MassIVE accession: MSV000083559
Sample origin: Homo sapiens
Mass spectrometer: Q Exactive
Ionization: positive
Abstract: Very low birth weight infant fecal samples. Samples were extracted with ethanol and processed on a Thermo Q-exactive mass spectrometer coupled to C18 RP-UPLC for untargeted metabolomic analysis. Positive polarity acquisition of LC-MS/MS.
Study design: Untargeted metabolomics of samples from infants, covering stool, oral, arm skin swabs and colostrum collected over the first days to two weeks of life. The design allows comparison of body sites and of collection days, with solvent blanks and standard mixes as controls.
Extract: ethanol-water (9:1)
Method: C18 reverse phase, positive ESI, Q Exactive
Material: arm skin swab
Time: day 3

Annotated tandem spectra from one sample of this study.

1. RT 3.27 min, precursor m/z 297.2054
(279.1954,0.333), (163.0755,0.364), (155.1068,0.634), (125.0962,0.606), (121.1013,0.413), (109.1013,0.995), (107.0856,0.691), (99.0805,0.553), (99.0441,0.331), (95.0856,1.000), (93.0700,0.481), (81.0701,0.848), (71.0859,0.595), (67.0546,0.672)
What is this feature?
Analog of FA 18:3;O; mass difference +1.9793, +O -CH2. That gives C17H28O4 ([M+H]+). The formula is firmer than the structure.
Fragment ions: 279.1954: C17H27O3+; 155.1068: C9H15O2+; 109.1013: C8H13+; 107.0856: C8H11+; 99.0805: C6H11O+; 99.0441: C5H7O2+; 95.0856: C7H11+; 93.0700: C7H9+; 81.0701: C6H9+; 71.0859: C5H11+; 67.0546: C5H7+

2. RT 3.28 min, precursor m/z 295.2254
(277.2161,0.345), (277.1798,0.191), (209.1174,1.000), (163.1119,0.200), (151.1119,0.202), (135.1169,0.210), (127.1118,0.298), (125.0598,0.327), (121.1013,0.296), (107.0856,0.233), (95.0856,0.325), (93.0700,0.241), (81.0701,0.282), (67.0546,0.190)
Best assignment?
Likely formula C18H30O3 ([M+H]+, ion C18H31O3+).
Fragment ions: 277.2161: C18H29O2+; 209.1174: C12H17O3+; 163.1119: C11H15O+; 151.1119: C10H15O+; 135.1169: C10H15+; 127.1118: C8H15O+; 125.0598: C7H9O2+; 107.0856: C8H11+; 95.0856: C7H11+; 93.0700: C7H9+; 81.0701: C6H9+; 67.0546: C5H7+

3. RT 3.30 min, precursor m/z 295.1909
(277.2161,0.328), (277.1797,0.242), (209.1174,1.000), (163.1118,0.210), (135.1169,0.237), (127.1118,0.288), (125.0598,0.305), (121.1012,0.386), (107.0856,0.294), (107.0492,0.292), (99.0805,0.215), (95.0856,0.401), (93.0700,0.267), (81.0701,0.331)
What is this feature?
Ion formula C17H27O4+; adduct and structure open.
Fragment ions: 277.1797: C17H25O3+; 209.1174: C12H17O3+; 163.1118: C11H15O+; 135.1169: C10H15+; 127.1118: C8H15O+; 125.0598: C7H9O2+; 107.0856: C8H11+; 107.0492: C7H7O+; 99.0805: C6H11O+; 95.0856: C7H11+; 93.0700: C7H9+; 81.0701: C6H9+

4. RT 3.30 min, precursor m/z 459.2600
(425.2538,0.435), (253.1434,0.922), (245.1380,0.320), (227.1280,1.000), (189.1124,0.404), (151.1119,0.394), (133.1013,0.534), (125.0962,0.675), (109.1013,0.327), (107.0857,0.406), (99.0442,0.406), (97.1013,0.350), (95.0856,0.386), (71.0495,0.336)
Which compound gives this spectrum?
Ion formula C23H39O9+; adduct and structure open.
Fragment ions: 253.1434: C14H21O4+; 245.1380: C12H21O5+; 227.1280: C12H19O4+; 189.1124: C9H17O4+; 151.1119: C10H15O+; 133.1013: C10H13+; 109.1013: C8H13+; 107.0857: C8H11+; 99.0442: C5H7O2+; 97.1013: C7H13+; 95.0856: C7H11+; 71.0495: C4H7O+

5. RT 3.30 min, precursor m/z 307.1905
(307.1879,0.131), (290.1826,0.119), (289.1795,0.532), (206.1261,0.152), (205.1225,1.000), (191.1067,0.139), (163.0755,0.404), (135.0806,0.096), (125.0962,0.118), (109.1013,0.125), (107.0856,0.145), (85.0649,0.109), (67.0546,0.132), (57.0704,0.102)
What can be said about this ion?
Ion formula C18H27O4+; adduct and structure open.
Fragment ions: 307.1879: C18H27O4+ (precursor); 289.1795: C18H25O3+; 205.1225: C13H17O2+; 191.1067: C12H15O2+; 163.0755: C10H11O2+; 109.1013: C8H13+; 107.0856: C8H11+; 85.0649: C5H9O+; 67.0546: C5H7+; 57.0704: C4H9+

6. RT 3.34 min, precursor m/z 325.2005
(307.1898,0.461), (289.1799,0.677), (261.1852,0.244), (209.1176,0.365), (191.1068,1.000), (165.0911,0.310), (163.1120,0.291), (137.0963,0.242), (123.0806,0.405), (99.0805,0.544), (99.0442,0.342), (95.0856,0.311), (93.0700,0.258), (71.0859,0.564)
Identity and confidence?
Ion formula C18H29O5+; adduct and structure open.
Fragment ions: 307.1898: C18H27O4+; 289.1799: C18H25O3+; 261.1852: C17H25O2+; 209.1176: C12H17O3+; 191.1068: C12H15O2+; 165.0911: C10H13O2+; 163.1120: C11H15O+; 137.0963: C9H13O+; 99.0805: C6H11O+; 99.0442: C5H7O2+; 95.0856: C7H11+; 93.0700: C7H9+; 71.0859: C5H11+

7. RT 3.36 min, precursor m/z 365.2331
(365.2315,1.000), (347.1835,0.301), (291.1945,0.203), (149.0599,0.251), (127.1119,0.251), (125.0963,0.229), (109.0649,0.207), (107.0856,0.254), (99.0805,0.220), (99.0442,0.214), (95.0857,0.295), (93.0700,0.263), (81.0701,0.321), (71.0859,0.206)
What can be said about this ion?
Ion formula C21H33O5+; adduct and structure open.
Fragment ions: 365.2315: C21H33O5+ (precursor); 291.1945: C18H27O3+; 149.0599: C9H9O2+; 127.1119: C8H15O+; 109.0649: C7H9O+; 107.0856: C8H11+; 99.0805: C6H11O+; 99.0442: C5H7O2+; 95.0857: C7H11+; 93.0700: C7H9+; 81.0701: C6H9+; 71.0859: C5H11+

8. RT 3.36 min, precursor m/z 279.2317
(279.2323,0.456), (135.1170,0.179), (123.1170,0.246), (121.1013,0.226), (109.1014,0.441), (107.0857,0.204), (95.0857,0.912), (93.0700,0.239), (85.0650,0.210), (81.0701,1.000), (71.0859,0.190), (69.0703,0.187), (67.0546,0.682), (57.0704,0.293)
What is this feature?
Ion formula C18H31O2+; adduct and structure open. Class: Fatty Acyls.
Fragment ions: 279.2323: C18H31O2+ (precursor); 135.1170: C10H15+; 123.1170: C9H15+; 109.1014: C8H13+; 107.0857: C8H11+; 95.0857: C7H11+; 93.0700: C7H9+; 85.0650: C5H9O+; 81.0701: C6H9+; 71.0859: C5H11+; 69.0703: C5H9+; 67.0546: C5H7+; 57.0704: C4H9+
